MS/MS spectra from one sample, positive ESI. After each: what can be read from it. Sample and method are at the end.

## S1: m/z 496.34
227.2005;1000  184.0734;885 [C5H15NO4P+]  104.1075;400 [C5H14NO+]  228.2039;156  185.0769;54  478.3299;44 [C24H49NO6P+]
What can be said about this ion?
Lipid: LPC 16:0 (C24H50NO7P, [M+H]+). The spectrum gives chain length, not branching or attachment site. It comes off at 27.7 min.

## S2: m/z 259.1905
111.0444;1000 [C6H7O2+]  101.0602;965 [C5H9O2+ (*C(=O)OCCCC)]  129.0548;894 [C6H9O3+]  71.0863;308  57.0707;248 [C4H9+ (*CCCC)]  147.0652;124 [C6H11O4+]
83.0498;118 [C5H7O+]  55.0551;83 [C4H7+]  130.0582;67  112.0477;67  102.0634;59  141.9587;44
What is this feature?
[M+H]+, C14H26O4, CCCCOC(=O)CCCCC(=O)OCCCC, dibutyladipate [level 2]. It comes off at 27.8 min.

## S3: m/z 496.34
227.2004;1000  184.0733;763 [C5H15NO4P+]  104.1074;349 [C5H14NO+]  228.2039;158  103.0758;49 [C5H11O2+]  185.0770;44
Best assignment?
LPC 16:0, C24H50NO7P, [M+H]+; lysophosphatidylcholine by its class-specific fragments. The spectrum gives chain length, not branching or attachment site. It comes off at 27.9 min.

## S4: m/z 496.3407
227.2005;1000  184.0734;898 [C5H15NO4P+]  104.1074;507 [C5H14NO+]  228.2038;159  86.0971;142 [C5H12N+]  59.0500;81 [C3H7O+]
89.0603;80  103.0759;65 [C5H11O2+]  125.0002;49 [C2H6O4P+]  185.0770;48
Which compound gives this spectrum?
LPC 16:0, C24H50NO7P, [M+H]+; lysophosphatidylcholine by its class-specific fragments. It comes off at 28.1 min.

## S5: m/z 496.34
227.2004;1000  184.0733;836 [C5H15NO4P+]  104.1074;383 [C5H14NO+]  228.2039;157  185.0769;47  103.0759;45 [C5H11O2+]
478.3288;41
Best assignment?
Fragments are those of a lysophosphatidylcholine. Mass fits LPC 16:0, C24H50NO7P, as [M+H]+. It comes off at 28.2 min.

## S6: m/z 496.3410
184.0735;1000 [C5H15NO4P+]  227.2005;871 [C14H27O2+]  104.1075;558 [C5H14NO+]  228.2041;141  86.0971;138 [C5H12N+]  59.0500;70 [C3H7O+]
89.0603;69  185.0771;58  125.0000;54 [C2H6O4P+]  103.0758;52 [C5H11O2+]  60.0816;40 [C3H10N+]
Best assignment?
[M+H]+ of LPC 16:0, C24H50NO7P (rule-based lipid annotation). The spectrum gives chain length, not branching or attachment site. It comes off at 28.4 min.

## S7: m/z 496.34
227.2006;1000 [C14H27O2+]  184.0734;861 [C5H15NO4P+]  104.1075;417 [C5H14NO+]  228.2039;165  185.0771;55  103.0758;44 [C5H11O2+]
478.3296;42 [C24H49NO6P+]
What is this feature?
lysophosphatidylcholine; LPC 16:0; C24H50NO7P; [M+H]+. The spectrum gives chain length, not branching or attachment site. It comes off at 28.6 min.

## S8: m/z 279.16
149.0234;1000  179.0001;167  95.0861;157 [C7H11+]  81.0705;131 [C6H9+]  109.1016;122 [C8H13+]  160.9896;115
150.0268;103  263.2368;98  83.0862;94  69.0707;85 [C5H9+]  97.1017;81  245.2262;70
123.1171;68 [C9H15+]  67.0550;50 [C5H7+]  133.1014;46  161.1324;45 [C12H17+]  121.1016;45 [C9H13+]  149.1326;44
135.1169;44 [C10H15+]  163.1481;42 [C12H19+]  147.1170;41  114.0917;41
Which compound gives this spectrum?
C16H22O4, [M+H]+: Dibutyl phthalate or an isomer (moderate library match). CCCCOC(=O)c1ccccc1C(=O)OCCCC. It comes off at 28.7 min.

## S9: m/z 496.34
227.2005;1000  184.0734;792 [C5H15NO4P+]  104.1075;379 [C5H14NO+]  228.2039;169  185.0769;46  478.3286;41
103.0759;40 [C5H11O2+]
Which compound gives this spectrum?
Lipid: LPC 16:0 (C24H50NO7P, [M+H]+). Branching and the place of the chain on the backbone are not determined. It comes off at 28.8 min.

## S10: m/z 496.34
227.2006;1000 [C14H27O2+]  184.0734;923 [C5H15NO4P+]  104.1075;471 [C5H14NO+]  228.2040;151  185.0769;54  133.0861;45
103.0758;42 [C5H11O2+]  478.3286;42
Annotation?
Level 3: LPC 16:0 | C24H50NO7P | [M+H]+. The spectrum gives chain length, not branching or attachment site. It comes off at 29.0 min.

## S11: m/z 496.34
184.0734;1000 [C5H15NO4P+]  227.2005;997  104.1075;492 [C5H14NO+]  228.2039;153  185.0771;59  478.3283;42
Identity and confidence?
Level 3: LPC 16:0 | C24H50NO7P | [M+H]+. It comes off at 29.2 min.

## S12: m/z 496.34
227.2005;1000  184.0734;815 [C5H15NO4P+]  104.1075;387 [C5H14NO+]  228.2038;166  185.0769;45  103.0759;44 [C5H11O2+]
Annotation?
[M+H]+ of LPC 16:0, C24H50NO7P (rule-based lipid annotation). It comes off at 29.3 min.

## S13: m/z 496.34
227.2004;1000  184.0733;812 [C5H15NO4P+]  104.1074;393 [C5H14NO+]  228.2038;156  185.0769;49  478.3292;40
What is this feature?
lysophosphatidylcholine; LPC 16:0; C24H50NO7P; [M+H]+. The spectrum gives chain length, not branching or attachment site. It comes off at 29.7 min.

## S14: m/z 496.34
227.2005;1000  184.0734;788 [C5H15NO4P+]  104.1075;354 [C5H14NO+]  228.2039;152  185.0771;44  103.0759;43 [C5H11O2+]
Which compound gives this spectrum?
[M+H]+ of LPC 16:0, C24H50NO7P (rule-based lipid annotation). The spectrum gives chain length, not branching or attachment site. It comes off at 29.9 min.

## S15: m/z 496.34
227.2004;1000  184.0733;578 [C5H15NO4P+]  104.1074;269 [C5H14NO+]  228.2038;159
Annotation?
LPC 16:0, C24H50NO7P, [M+H]+; lysophosphatidylcholine by its class-specific fragments. It comes off at 30.1 min.

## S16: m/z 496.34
227.2005;1000  184.0734;465 [C5H15NO4P+]  104.1075;208 [C5H14NO+]  228.2038;160  103.0759;43 [C5H11O2+]
What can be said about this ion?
Level 3: LPC 16:0 | C24H50NO7P | [M+H]+. It comes off at 30.3 min.

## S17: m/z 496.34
227.2005;1000  184.0733;593 [C5H15NO4P+]  104.1074;259 [C5H14NO+]  228.2038;155  103.0758;43 [C5H11O2+]
What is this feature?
LPC 16:0, C24H50NO7P, [M+H]+; lysophosphatidylcholine by its class-specific fragments. Branching and the place of the chain on the backbone are not determined. It comes off at 30.4 min.

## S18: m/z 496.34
227.2006;1000 [C14H27O2+]  184.0735;445 [C5H15NO4P+]  104.1075;192 [C5H14NO+]  228.2039;159  103.0759;45 [C5H11O2+]
Annotation?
Lipid: LPC 16:0 (C24H50NO7P, [M+H]+). It comes off at 30.6 min.

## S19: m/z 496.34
227.2004;1000  184.0733;357 [C5H15NO4P+]  228.2038;161  104.1074;154 [C5H14NO+]  103.0758;46 [C5H11O2+]
Identity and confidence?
LPC 16:0, C24H50NO7P, [M+H]+; lysophosphatidylcholine by its class-specific fragments. Branching and the place of the chain on the backbone are not determined. It comes off at 30.8 min.

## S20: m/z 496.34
184.0734;1000 [C5H15NO4P+]  227.2005;676  104.1075;337 [C5H14NO+]  228.2039;115  117.0914;85 [C6H13O2+]  185.0769;59
115.0757;58 [C6H11O2+]
Annotation?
Fragments are those of a lysophosphatidylcholine. Mass fits LPC 16:0, C24H50NO7P, as [M+H]+. Branching and the place of the chain on the backbone are not determined. It comes off at 31.5 min.

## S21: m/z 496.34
184.0733;1000 [C5H15NO4P+]  104.1074;224 [C5H14NO+]  227.2005;189  185.0769;59
What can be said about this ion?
Lipid: LPC 16:0 (C24H50NO7P, [M+H]+). Branching and the place of the chain on the backbone are not determined. It comes off at 31.7 min.

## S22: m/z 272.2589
57.0707;1000 [C4H9+]  71.0863;875 [C5H11+]  244.2633;590  69.0706;563 [C5H9+]  85.1018;511 [C6H13+]  95.0861;484 [C7H11+]
83.0861;468 [C6H11+]  62.0608;449 [C2H8NO+]  81.0705;371 [C6H9+]  58.0660;364 [C3H8N+]  97.1017;354 [C7H13+]  109.1015;332 [C8H13+]
72.0452;301 [C3H6NO+]  254.2478;268  121.1013;178 [C9H13+]  55.0551;175 [C4H7+]  67.0550;175 [C5H7+]  123.1171;168 [C9H15+]
135.1169;165 [C10H15+]  272.2590;160 [C16H34NO2+ (precursor)]  107.0859;158 [C8H11+]  90.0556;151 [C3H8NO2+]
Identity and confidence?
[M+H]+ of NAE 14:0, C16H33NO2 (rule-based lipid annotation). It comes off at 31.9 min.

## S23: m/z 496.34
184.0733;1000 [C5H15NO4P+]  104.1074;389 [C5H14NO+]  227.2004;253  185.0769;59  478.3289;45  117.0913;41 [C6H13O2+]
228.2039;40
Which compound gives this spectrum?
Lipid: LPC 16:0 (C24H50NO7P, [M+H]+). It comes off at 31.9 min.

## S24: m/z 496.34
184.0734;1000 [C5H15NO4P+]  104.1075;343 [C5H14NO+]  227.2005;150 [C14H27O2+]  185.0770;53  125.0001;41 [C2H6O4P+]
Annotation?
Fragments are those of a lysophosphatidylcholine. Mass fits LPC 16:0, C24H50NO7P, as [M+H]+. It comes off at 32.1 min.

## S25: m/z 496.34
184.0733;1000 [C5H15NO4P+]  104.1074;481 [C5H14NO+]  227.2004;145  185.0768;59  478.3296;48 [C24H49NO6P+]
Annotation?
Level 3: LPC 16:0 | C24H50NO7P | [M+H]+. It comes off at 32.3 min.

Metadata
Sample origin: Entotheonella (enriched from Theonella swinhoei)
Mass spectrometer: Q Exactive
Preparation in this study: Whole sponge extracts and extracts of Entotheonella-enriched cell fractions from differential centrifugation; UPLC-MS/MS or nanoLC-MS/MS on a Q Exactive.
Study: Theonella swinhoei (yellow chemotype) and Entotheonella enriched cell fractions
